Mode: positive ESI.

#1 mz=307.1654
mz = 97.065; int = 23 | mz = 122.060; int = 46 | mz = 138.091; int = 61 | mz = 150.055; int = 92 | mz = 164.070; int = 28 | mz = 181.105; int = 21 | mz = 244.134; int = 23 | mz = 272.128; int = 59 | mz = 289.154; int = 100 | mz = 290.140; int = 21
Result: Composition C16H23N2O4+; not identified further. Retention time: 212 s.
Peak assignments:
m/z 97.065 C6H9O+
m/z 122.060 C7H8NO+
m/z 138.091 C8H12NO+
m/z 150.055 C8H8NO2+
m/z 164.070 C9H10NO2+
m/z 244.134 C15H18NO2+ (loss of CH5NO2)
m/z 272.128 C16H18NO3+ (loss of H2O + NH3)
m/z 289.154 C16H21N2O3+ (loss of H2O)
m/z 290.140 C16H20NO4+ (loss of NH3)

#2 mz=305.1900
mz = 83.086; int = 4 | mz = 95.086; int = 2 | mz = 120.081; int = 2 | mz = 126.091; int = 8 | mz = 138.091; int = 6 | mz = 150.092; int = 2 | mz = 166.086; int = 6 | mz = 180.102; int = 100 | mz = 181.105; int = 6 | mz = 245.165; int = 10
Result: Not annotated. Retention time: 221 s.

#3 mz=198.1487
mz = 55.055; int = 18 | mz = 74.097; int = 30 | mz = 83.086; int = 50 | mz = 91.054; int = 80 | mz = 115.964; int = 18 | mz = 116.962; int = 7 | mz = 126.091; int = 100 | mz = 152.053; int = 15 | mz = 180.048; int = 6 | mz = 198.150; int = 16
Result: Composition C11H20NO2+; not identified further. Retention time: 214 s.
Peak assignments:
m/z 55.055 C4H7+
m/z 74.097 C4H12N+
m/z 83.086 C6H11+
m/z 91.054 C7H7+
m/z 126.091 C7H12NO+ (loss of C4H8O)
m/z 198.150 precursor

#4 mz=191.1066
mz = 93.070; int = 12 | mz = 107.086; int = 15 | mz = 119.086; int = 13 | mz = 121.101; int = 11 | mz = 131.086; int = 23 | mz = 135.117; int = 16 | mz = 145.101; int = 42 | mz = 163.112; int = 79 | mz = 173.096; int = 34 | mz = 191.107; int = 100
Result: Composition C12H15O2+; not identified further. Retention time: 211 s.
Peak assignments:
m/z 93.070 C7H9+ (loss of C5H6O2)
m/z 107.086 C8H11+ (loss of C4H4O2)
m/z 119.086 C9H11+ (loss of C3H4O2)
m/z 121.101 C9H13+ (loss of C3H2O2)
m/z 131.086 C10H11+ (loss of C2H4O2)
m/z 135.117 C10H15+ (loss of C2O2)
m/z 145.101 C11H13+ (loss of CH2O2)
m/z 163.112 C11H15O+ (loss of CO)
m/z 173.096 C12H13O+ (loss of H2O)
m/z 191.107 precursor

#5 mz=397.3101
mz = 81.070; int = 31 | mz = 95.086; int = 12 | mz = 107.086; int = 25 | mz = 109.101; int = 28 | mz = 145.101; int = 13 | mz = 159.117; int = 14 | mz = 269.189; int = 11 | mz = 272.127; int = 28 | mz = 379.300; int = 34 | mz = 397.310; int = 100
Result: Composition C27H41O2+; not identified further. Likely class: Steroids and steroid derivatives. Retention time: 217 s.
Peak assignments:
m/z 81.070 C6H9+
m/z 95.086 C7H11+
m/z 107.086 C8H11+
m/z 109.101 C8H13+
m/z 145.101 C11H13+
m/z 159.117 C12H15+
m/z 269.189 C19H25O+
m/z 379.300 C27H39O+ (loss of H2O)
m/z 397.310 precursor

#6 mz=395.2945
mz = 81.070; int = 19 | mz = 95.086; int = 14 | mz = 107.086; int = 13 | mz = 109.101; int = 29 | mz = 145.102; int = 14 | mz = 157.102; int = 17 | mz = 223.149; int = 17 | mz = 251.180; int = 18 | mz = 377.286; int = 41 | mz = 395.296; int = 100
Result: Composition C27H39O2+; not identified further. Likely class: Steroids and steroid derivatives. Retention time: 203 s.
Peak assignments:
m/z 81.070 C6H9+
m/z 95.086 C7H11+
m/z 107.086 C8H11+
m/z 109.101 C8H13+
m/z 145.102 C11H13+
m/z 157.102 C12H13+
m/z 223.149 C17H19+
m/z 251.180 C19H23+
m/z 377.286 C27H37O+ (loss of H2O)
m/z 395.296 precursor

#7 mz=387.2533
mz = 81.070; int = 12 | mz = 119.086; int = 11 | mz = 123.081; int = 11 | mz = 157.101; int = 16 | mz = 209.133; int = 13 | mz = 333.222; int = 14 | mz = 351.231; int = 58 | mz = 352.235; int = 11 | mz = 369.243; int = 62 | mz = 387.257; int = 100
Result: Not annotated. Retention time: 213 s.

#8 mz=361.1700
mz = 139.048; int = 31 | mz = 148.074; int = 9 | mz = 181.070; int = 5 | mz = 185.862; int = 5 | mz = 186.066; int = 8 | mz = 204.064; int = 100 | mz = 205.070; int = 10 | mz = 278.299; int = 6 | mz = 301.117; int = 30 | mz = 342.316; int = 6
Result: Not annotated. Retention time: 199 s.

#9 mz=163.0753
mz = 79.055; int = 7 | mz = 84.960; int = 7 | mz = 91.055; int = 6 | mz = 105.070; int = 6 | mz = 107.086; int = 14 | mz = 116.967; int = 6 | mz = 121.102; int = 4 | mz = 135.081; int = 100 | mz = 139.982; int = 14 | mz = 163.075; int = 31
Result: Composition C10H11O2+; not identified further. Retention time: 222 s.
Peak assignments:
m/z 79.055 C6H7+ (loss of C4H4O2)
m/z 91.055 C7H7+ (loss of C3H4O2)
m/z 105.070 C8H9+ (loss of C2H2O2)
m/z 107.086 C8H11+ (loss of C2O2)
m/z 135.081 C9H11O+ (loss of CO)
m/z 163.075 precursor

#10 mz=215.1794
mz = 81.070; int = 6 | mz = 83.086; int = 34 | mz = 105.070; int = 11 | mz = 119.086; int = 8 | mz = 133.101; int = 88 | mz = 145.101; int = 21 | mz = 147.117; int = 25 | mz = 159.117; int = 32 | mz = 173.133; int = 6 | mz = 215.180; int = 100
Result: Composition C16H23+; not identified further. Retention time: 217 s.
Peak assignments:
m/z 81.070 C6H9+
m/z 83.086 C6H11+
m/z 105.070 C8H9+
m/z 119.086 C9H11+ (loss of C7H12)
m/z 133.101 C10H13+ (loss of C6H10)
m/z 145.101 C11H13+ (loss of C5H10)
m/z 147.117 C11H15+ (loss of C5H8)
m/z 159.117 C12H15+ (loss of C4H8)
m/z 173.133 C13H17+ (loss of C3H6)
m/z 215.180 precursor

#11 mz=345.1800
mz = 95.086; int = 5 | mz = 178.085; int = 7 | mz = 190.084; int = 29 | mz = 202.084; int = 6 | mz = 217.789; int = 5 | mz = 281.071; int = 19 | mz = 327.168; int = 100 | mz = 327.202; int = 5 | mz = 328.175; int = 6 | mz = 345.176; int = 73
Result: No confident match or formula. Retention time: 201 s.

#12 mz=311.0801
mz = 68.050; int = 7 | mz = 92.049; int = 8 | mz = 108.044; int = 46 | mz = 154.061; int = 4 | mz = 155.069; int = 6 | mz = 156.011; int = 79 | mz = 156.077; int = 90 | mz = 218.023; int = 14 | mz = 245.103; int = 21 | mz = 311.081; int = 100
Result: [M+H]+, C12H14N4O4S, COc1cc(NS(=O)(=O)c2ccc(N)cc2)nc(OC)n1, Sulfadimethoxine [level 2] The isomer Sulfadoxine (COc1ncnc(NS(=O)(=O)c2ccc(N)cc2)c1OC) fits about as well. Belongs to Benzenoids > Benzene and substituted derivatives. Retention time: 219 s.
Peak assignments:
m/z 92.049 C6H6N+
m/z 108.044 C6H6NO+
m/z 154.061 C6H8N3O2+
m/z 156.011 C6H6NO2S+
m/z 156.077 C6H10N3O2+
m/z 218.023 C6H8N3O4S+ (loss of C6H7N)
m/z 245.103 C12H13N4O2+ (loss of H2O2S)
m/z 311.081 precursor

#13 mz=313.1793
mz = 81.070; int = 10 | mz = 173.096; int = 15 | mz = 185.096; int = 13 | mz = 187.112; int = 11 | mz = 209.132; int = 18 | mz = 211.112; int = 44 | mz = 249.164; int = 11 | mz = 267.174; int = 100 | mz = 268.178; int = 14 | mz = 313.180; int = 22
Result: Composition C20H25O3+; not identified further. Retention time: 229 s.
Peak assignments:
m/z 81.070 C6H9+
m/z 173.096 C12H13O+
m/z 185.096 C13H13O+
m/z 187.112 C13H15O+
m/z 209.132 C16H17+
m/z 211.112 C15H15O+
m/z 249.164 C19H21+ (loss of CH2O2 + H2O)
m/z 267.174 C19H23O+ (loss of CH2O2)
m/z 313.180 precursor

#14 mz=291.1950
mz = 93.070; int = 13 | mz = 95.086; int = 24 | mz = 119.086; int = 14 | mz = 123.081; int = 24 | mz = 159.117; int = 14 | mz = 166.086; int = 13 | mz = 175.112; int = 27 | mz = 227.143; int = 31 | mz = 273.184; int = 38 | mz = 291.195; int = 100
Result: Composition C18H27O3+; not identified further. Retention time: 224 s.
Peak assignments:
m/z 93.070 C7H9+
m/z 95.086 C7H11+
m/z 119.086 C9H11+
m/z 123.081 C8H11O+
m/z 159.117 C12H15+
m/z 175.112 C12H15O+
m/z 227.143 C16H19O+ (loss of C2H8O2)
m/z 273.184 C18H25O2+ (loss of H2O)
m/z 291.195 precursor

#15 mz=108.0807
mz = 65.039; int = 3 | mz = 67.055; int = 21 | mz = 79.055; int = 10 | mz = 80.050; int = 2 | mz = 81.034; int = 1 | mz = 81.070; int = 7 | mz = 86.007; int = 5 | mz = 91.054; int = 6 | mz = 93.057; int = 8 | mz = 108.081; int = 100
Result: Composition C7H10N+; not identified further. Retention time: 205 s.
Peak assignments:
m/z 65.039 C5H5+ (loss of C2H5N)
m/z 67.055 C5H7+ (loss of C2H3N)
m/z 79.055 C6H7+ (loss of CH3N)
m/z 80.050 C5H6N+ (loss of C2H4)
m/z 81.070 C6H9+ (loss of HCN)
m/z 91.054 C7H7+ (loss of NH3)
m/z 93.057 C6H7N+•
m/z 108.081 precursor

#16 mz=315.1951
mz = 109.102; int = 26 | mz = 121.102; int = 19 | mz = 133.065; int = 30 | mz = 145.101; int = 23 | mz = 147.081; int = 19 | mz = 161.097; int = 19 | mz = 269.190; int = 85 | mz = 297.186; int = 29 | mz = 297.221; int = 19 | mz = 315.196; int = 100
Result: Composition C20H27O3+; not identified further. Retention time: 221 s.
Peak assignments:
m/z 109.102 C8H13+
m/z 121.102 C9H13+
m/z 133.065 C9H9O+
m/z 145.101 C11H13+
m/z 147.081 C10H11O+
m/z 161.097 C11H13O+
m/z 269.190 C19H25O+ (loss of CH2O2)
m/z 297.186 C20H25O2+ (loss of H2O)
m/z 315.196 precursor

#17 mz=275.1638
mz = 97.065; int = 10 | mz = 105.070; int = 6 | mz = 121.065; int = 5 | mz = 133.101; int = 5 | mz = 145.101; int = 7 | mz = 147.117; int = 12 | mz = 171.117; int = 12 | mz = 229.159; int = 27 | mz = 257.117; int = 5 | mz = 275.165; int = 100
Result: Composition C17H23O3+; not identified further. Retention time: 202 s.
Peak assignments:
m/z 97.065 C6H9O+
m/z 105.070 C8H9+
m/z 121.065 C8H9O+
m/z 133.101 C10H13+
m/z 145.101 C11H13+
m/z 147.117 C11H15+
m/z 171.117 C13H15+
m/z 229.159 C16H21O+ (loss of CH2O2)
m/z 275.165 precursor

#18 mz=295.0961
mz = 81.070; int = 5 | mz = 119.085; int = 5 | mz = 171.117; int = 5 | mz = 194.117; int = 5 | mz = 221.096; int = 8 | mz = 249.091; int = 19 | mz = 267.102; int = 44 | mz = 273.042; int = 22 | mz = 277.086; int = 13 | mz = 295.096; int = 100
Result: Composition C18H15O4+; not identified further. Retention time: 205 s.
Peak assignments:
m/z 81.070 C6H9+
m/z 221.096 C16H13O+ (loss of C2H2O3)
m/z 249.091 C17H13O2+ (loss of CH2O2)
m/z 267.102 C17H15O3+ (loss of CO)
m/z 277.086 C18H13O3+ (loss of H2O)
m/z 295.096 precursor
Possible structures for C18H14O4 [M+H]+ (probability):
HMTQ, C=C1c2ccc3c(c2CCC1O)C(=O)C(=O)c1c(C)coc1-3, p=0.18
C=C1CCCc2c1ccc1c2C(=O)C(=O)c2c(CO)coc2-1, p=0.04
something else, p=0.78

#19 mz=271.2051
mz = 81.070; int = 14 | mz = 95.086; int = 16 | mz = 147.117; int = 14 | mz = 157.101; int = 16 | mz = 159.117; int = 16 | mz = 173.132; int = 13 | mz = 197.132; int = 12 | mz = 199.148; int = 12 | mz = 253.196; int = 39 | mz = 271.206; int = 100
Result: Composition C19H27O+; not identified further. Likely class: Steroids and steroid derivatives. Retention time: 222 s.
Peak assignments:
m/z 81.070 C6H9+
m/z 95.086 C7H11+
m/z 147.117 C11H15+
m/z 157.101 C12H13+
m/z 159.117 C12H15+
m/z 173.132 C13H17+ (loss of C6H10O)
m/z 197.132 C15H17+ (loss of C4H10O)
m/z 199.148 C15H19+ (loss of C4H8O)
m/z 253.196 C19H25+ (loss of H2O)
m/z 271.206 precursor

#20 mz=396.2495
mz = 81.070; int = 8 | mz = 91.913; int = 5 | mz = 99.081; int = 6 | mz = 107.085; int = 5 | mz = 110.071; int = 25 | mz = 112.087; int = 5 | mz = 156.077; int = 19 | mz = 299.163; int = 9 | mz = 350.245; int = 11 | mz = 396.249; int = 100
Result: Ion C20H34N3O5+, likely [M+H]+ of C20H33N3O5; structure open. Likely class: Carboxylic acids and derivatives. Retention time: 206 s.
Peak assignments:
m/z 81.070 C6H9+
m/z 99.081 C6H11O+
m/z 107.085 C8H11+
m/z 110.071 C5H8N3+
m/z 112.087 C5H10N3+
m/z 156.077 C6H10N3O2+
m/z 299.163 C17H21N3O2+•
m/z 350.245 C19H32N3O3+ (loss of CH2O2)
m/z 396.249 precursor
Possible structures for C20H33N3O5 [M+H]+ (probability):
O=C(O)CCCCCCCCCCCCC(=O)NC(Cc1cnc[nH]1)C(=O)O (in silico), p=0.18
CCCCCCCCCCOC(=O)CCC(=O)NC(Cc1cnc[nH]1)C(=O)O (in silico), p=0.03
something else, p=0.79

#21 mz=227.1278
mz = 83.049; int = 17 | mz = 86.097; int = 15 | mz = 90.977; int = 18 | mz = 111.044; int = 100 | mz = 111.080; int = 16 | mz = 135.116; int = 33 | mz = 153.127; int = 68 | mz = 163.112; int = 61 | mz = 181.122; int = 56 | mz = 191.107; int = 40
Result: C12H19O4+ fits the precursor and fragments; [M+H]+ of C12H18O4. Structure not assigned. Retention time: 211 s.
Peak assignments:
m/z 83.049 C5H7O+
m/z 111.044 C6H7O2+
m/z 111.080 C7H11O+
m/z 135.116 C10H15+ (loss of C2H4O4)
m/z 153.127 C10H17O+ (loss of C2H2O3)
m/z 163.112 C11H15O+ (loss of CH2O2 + H2O)
m/z 181.122 C11H17O2+ (loss of CH2O2)
m/z 191.107 C12H15O2+ (loss of 2 H2O)

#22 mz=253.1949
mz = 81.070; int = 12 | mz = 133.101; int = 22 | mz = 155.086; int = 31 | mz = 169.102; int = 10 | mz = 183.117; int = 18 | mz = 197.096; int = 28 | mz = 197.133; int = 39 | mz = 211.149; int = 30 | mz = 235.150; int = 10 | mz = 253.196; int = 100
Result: Composition C19H25+; not identified further. Retention time: 228 s.
Peak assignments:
m/z 81.070 C6H9+
m/z 133.101 C10H13+
m/z 155.086 C12H11+ (loss of C7H14)
m/z 169.102 C13H13+ (loss of C6H12)
m/z 183.117 C14H15+ (loss of C5H10)
m/z 197.133 C15H17+ (loss of C4H8)
m/z 211.149 C16H19+ (loss of C3H6)
m/z 253.196 precursor
Possible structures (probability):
Dehydroepiandrosterone, CC12CCC3C(CC=C4CC(O)CCC43C)C1CCC2=O as [M+H-2H2O]+, p=0.18
C=C1CCCC2(C)c3ccc(C(C)C)cc3C(O)CC12 as [M+H-H2O]+, p=0.07
CC(C)c1ccc2c(c1)CCC1C(O)(CO)CCCC21C as [M+H-2H2O]+, p=0.04
8-(4-propan-2-ylphenyl)tricyclo[5.2.1.02,6]decan-8-ol, CC(C)c1ccc(C2(O)CC3CC2C2CCCC32)cc1 as [M+H-H2O]+, p=0.04
something else, p=0.67

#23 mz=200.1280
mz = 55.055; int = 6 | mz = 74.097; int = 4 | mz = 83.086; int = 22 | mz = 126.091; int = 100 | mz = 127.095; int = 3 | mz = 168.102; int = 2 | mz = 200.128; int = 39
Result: Composition C10H18NO3+; not identified further. Retention time: 198 s.
Peak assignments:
m/z 55.055 C4H7+
m/z 83.086 C6H11+
m/z 126.091 C7H12NO+ (loss of C3H6O2)
m/z 200.128 precursor

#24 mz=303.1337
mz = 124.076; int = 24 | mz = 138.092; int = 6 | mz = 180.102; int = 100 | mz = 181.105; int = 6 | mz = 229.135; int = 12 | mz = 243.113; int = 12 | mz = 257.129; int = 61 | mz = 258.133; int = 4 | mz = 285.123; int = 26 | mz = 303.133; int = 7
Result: Ion C16H19N2O4+, likely [M+H]+ of C16H18N2O4; structure open. Retention time: 214 s.
Peak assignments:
m/z 124.076 C7H10NO+
m/z 138.092 C8H12NO+
m/z 180.102 C10H14NO2+
m/z 229.135 C14H17N2O+ (loss of C2H2O3)
m/z 243.113 C14H15N2O2+ (loss of C2H4O2)
m/z 257.129 C15H17N2O2+ (loss of CH2O2)
m/z 285.123 C16H17N2O3+ (loss of H2O)
m/z 303.133 precursor
Possible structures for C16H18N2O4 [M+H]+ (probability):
C=CC1=C(C)C(=CC2=C(C)C(CCC(=O)O)C(=O)N2)NC1=O, p=0.17
something else, p=0.83

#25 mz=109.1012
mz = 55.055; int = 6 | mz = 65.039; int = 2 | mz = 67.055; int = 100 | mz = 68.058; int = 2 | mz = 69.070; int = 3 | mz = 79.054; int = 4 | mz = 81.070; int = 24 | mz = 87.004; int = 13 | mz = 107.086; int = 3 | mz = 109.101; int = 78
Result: Composition C8H13+; not identified further. Retention time: 202 s.
Peak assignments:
m/z 55.055 C4H7+ (loss of C4H6)
m/z 67.055 C5H7+ (loss of C3H6)
m/z 79.054 C6H7+ (loss of C2H6)
m/z 81.070 C6H9+ (loss of C2H4)
m/z 109.101 precursor

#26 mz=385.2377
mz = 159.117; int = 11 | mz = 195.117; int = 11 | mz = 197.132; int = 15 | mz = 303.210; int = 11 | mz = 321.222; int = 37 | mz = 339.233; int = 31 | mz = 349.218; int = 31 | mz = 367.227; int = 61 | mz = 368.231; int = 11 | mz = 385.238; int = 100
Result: Composition C24H33O4+; not identified further. Likely class: Steroids and steroid derivatives. Retention time: 228 s.
Peak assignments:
m/z 159.117 C12H15+
m/z 195.117 C15H15+
m/z 197.132 C15H17+
m/z 303.210 C23H27+ (loss of CH6O4)
m/z 321.222 C23H29O+ (loss of CH2O2 + H2O)
m/z 339.233 C23H31O2+ (loss of CH2O2)
m/z 349.218 C24H29O2+ (loss of 2 H2O)
m/z 367.227 C24H31O3+ (loss of H2O)
m/z 385.238 precursor
Possible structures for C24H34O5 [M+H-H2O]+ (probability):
Dehydrocholic acid, CC(CCC(=O)O)C1CCC2C3C(=O)CC4CC(=O)CCC4(C)C3CC(=O)C12C, p=0.20
3,12,15-Trioxo-5beta-cholan-24-oic Acid, CC(CCC(=O)O)C1CC(=O)C2C3CCC4CC(=O)CCC4(C)C3CC(=O)C12C, p=0.07
something else, p=0.73

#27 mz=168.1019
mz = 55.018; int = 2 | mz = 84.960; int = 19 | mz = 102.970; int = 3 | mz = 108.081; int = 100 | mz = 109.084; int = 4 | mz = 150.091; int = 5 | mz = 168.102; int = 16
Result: Ion C9H14NO2+, likely [M+H]+ of C9H13NO2; structure open. Retention time: 203 s.
Peak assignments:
m/z 108.081 C7H10N+ (loss of C2H4O2)
m/z 150.091 C9H12NO+ (loss of H2O)
m/z 168.102 precursor

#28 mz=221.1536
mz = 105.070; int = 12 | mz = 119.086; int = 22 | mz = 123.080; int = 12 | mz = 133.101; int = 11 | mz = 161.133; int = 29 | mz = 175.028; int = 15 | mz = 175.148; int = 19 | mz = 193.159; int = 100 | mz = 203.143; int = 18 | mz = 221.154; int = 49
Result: Composition C14H21O2+; not identified further. Retention time: 223 s.
Peak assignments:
m/z 105.070 C8H9+
m/z 119.086 C9H11+
m/z 123.080 C8H11O+ (loss of C6H10O)
m/z 133.101 C10H13+ (loss of C4H8O2)
m/z 161.133 C12H17+ (loss of C2H4O2)
m/z 175.148 C13H19+ (loss of CH2O2)
m/z 193.159 C13H21O+ (loss of CO)
m/z 203.143 C14H19O+ (loss of H2O)
m/z 221.154 precursor

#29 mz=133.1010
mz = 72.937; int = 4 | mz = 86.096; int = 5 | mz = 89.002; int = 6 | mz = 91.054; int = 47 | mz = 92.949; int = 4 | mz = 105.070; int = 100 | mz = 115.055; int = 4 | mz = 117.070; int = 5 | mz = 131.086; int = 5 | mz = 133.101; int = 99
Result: Composition C10H13+; not identified further. Retention time: 219 s.
Peak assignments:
m/z 91.054 C7H7+ (loss of C3H6)
m/z 105.070 C8H9+ (loss of C2H4)
m/z 117.070 C9H9+ (loss of CH4)
m/z 133.101 precursor

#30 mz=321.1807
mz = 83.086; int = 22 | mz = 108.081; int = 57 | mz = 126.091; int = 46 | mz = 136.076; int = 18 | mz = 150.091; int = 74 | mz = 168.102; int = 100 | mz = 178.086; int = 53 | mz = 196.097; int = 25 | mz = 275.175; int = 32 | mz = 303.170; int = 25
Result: Ion C17H25N2O4+, likely [M+H]+ of C17H24N2O4; structure open. Retention time: 220 s.
Peak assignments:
m/z 83.086 C6H11+
m/z 108.081 C7H10N+
m/z 126.091 C7H12NO+
m/z 136.076 C8H10NO+
m/z 150.091 C9H12NO+
m/z 168.102 C9H14NO2+
m/z 178.086 C10H12NO2+
m/z 196.097 C10H14NO3+
m/z 275.175 C16H23N2O2+ (loss of CH2O2)
m/z 303.170 C17H23N2O3+ (loss of H2O)

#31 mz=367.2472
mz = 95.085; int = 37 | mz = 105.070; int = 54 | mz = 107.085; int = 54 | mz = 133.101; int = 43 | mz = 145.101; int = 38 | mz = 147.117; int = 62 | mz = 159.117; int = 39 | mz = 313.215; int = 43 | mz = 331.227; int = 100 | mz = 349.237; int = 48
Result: Ion C21H35O5+, likely [M+H]+ of C21H34O5; structure open. Likely class: Steroids and steroid derivatives. Retention time: 214 s.
Peak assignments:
m/z 95.085 C7H11+
m/z 105.070 C8H9+
m/z 107.085 C8H11+
m/z 133.101 C10H13+
m/z 145.101 C11H13+
m/z 147.117 C11H15+
m/z 159.117 C12H15+
m/z 313.215 C21H29O2+ (loss of 3 H2O)
m/z 331.227 C21H31O3+ (loss of 2 H2O)
m/z 349.237 C21H33O4+ (loss of H2O)
Possible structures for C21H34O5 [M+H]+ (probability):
Cortolone, CC12CCC(O)CC1CCC1C2C(=O)CC2(C)C1CCC2(O)C(O)CO, p=0.19
CC12CC(=O)C3C(CCC4C(O)C(O)CCC43C)C1CCC2C(O)CO (in silico), p=0.03
something else, p=0.78

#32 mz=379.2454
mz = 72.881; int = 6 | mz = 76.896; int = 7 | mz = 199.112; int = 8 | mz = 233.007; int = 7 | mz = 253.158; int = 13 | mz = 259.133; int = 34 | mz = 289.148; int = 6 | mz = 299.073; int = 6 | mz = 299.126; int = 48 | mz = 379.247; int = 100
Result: Not annotated. Retention time: 207 s.

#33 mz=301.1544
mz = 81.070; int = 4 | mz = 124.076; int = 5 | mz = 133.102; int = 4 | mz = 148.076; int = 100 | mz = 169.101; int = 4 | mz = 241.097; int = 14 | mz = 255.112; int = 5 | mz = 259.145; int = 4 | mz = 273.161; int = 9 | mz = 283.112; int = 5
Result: Composition C17H21N2O3+; not identified further. Retention time: 212 s.
Peak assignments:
m/z 81.070 C6H9+
m/z 124.076 C7H10NO+
m/z 148.076 C9H10NO+
m/z 169.101 C13H13+
m/z 241.097 C14H13N2O2+ (loss of C3H8O)
m/z 255.112 C15H15N2O2+ (loss of C2H6O)
m/z 259.145 C15H19N2O2+ (loss of C2H2O)
m/z 273.161 C16H21N2O2+ (loss of CO)

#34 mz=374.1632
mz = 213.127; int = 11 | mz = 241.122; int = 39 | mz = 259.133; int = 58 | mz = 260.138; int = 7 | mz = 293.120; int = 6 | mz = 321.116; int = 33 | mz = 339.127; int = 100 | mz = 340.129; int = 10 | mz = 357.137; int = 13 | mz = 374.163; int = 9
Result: Composition C17H28NO6S+; not identified further. Retention time: 207 s.
Peak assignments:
m/z 213.127 C15H17O+
m/z 241.122 C16H17O2+
m/z 259.133 C16H19O3+
m/z 293.120 C16H21O3S+ (loss of CH7NO3)
m/z 321.116 C17H21O4S+ (loss of 2 H2O + NH3)
m/z 339.127 C17H23O5S+ (loss of H2O + NH3)
m/z 357.137 C17H25O6S+ (loss of NH3)
m/z 374.163 precursor

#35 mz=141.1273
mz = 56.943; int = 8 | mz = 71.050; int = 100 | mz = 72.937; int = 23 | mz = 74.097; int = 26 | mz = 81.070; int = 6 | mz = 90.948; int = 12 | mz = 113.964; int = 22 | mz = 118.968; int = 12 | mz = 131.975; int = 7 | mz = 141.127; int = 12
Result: Ion C9H17O+, likely [M+H]+ of C9H16O; structure open. Likely class: Organooxygen compounds. Retention time: 201 s.
Peak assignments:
m/z 71.050 C4H7O+ (loss of C5H10)
m/z 81.070 C6H9+ (loss of C3H8O)
m/z 141.127 precursor
Possible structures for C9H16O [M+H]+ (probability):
3-nonen-2-one, CCCCCC=CC(C)=O, p=0.47
nona-1,3-dien-1-ol, CCCCCC=CC=CO, p=0.09
6-methylocta-1,3-dien-1-ol, CCC(C)CC=CC=CO, p=0.07
6-methyloct-3-en-2-one, CCC(C)CC=CC(C)=O, p=0.03
something else, p=0.34

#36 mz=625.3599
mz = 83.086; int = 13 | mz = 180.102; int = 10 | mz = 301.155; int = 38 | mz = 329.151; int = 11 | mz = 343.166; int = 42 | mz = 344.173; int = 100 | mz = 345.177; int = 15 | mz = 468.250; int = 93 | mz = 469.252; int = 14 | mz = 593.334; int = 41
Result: Ion C34H49N4O7+, likely [M+H]+ of C34H48N4O7; structure open. Likely class: Tetrapyrroles and derivatives. Retention time: 229 s.
Peak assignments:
m/z 83.086 C6H11+
m/z 180.102 C10H14NO2+
m/z 301.155 C17H21N2O3+
m/z 329.151 C18H21N2O4+
m/z 343.166 C19H23N2O4+
m/z 344.173 C19H24N2O4+•
m/z 468.250 C26H34N3O5+
m/z 593.334 C33H45N4O6+ (loss of CH4O)

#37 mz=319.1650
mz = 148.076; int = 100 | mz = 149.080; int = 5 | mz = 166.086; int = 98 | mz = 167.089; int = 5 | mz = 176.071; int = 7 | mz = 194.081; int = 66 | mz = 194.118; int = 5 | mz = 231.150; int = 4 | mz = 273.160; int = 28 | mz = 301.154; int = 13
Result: Ion C17H23N2O4+, likely [M+H]+ of C17H22N2O4; structure open. Retention time: 218 s.
Peak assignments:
m/z 148.076 C9H10NO+
m/z 166.086 C9H12NO2+
m/z 176.071 C10H10NO2+
m/z 194.081 C10H12NO3+
m/z 194.118 C11H16NO2+
m/z 231.150 C14H19N2O+ (loss of C3H4O3)
m/z 273.160 C16H21N2O2+ (loss of CH2O2)
m/z 301.154 C17H21N2O3+ (loss of H2O)

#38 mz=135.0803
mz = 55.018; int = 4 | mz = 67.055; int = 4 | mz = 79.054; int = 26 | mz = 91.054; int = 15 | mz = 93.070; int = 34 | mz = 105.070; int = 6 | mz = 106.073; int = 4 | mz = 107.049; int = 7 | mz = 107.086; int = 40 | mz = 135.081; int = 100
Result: Composition C9H11O+; not identified further. Retention time: 226 s.
Peak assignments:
m/z 55.018 C3H3O+ (loss of C6H8)
m/z 67.055 C5H7+ (loss of C4H4O)
m/z 79.054 C6H7+ (loss of C3H4O)
m/z 91.054 C7H7+ (loss of C2H4O)
m/z 93.070 C7H9+ (loss of C2H2O)
m/z 105.070 C8H9+ (loss of CH2O)
m/z 107.049 C7H7O+ (loss of C2H4)
m/z 107.086 C8H11+ (loss of CO)
m/z 135.081 precursor

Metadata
Organism: Rattus norvegicus
Acquired on: Q Exactive
Preparation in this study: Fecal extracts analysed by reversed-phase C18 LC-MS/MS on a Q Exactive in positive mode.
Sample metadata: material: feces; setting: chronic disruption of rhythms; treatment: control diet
Study: ONR Primary - Rat - fecal
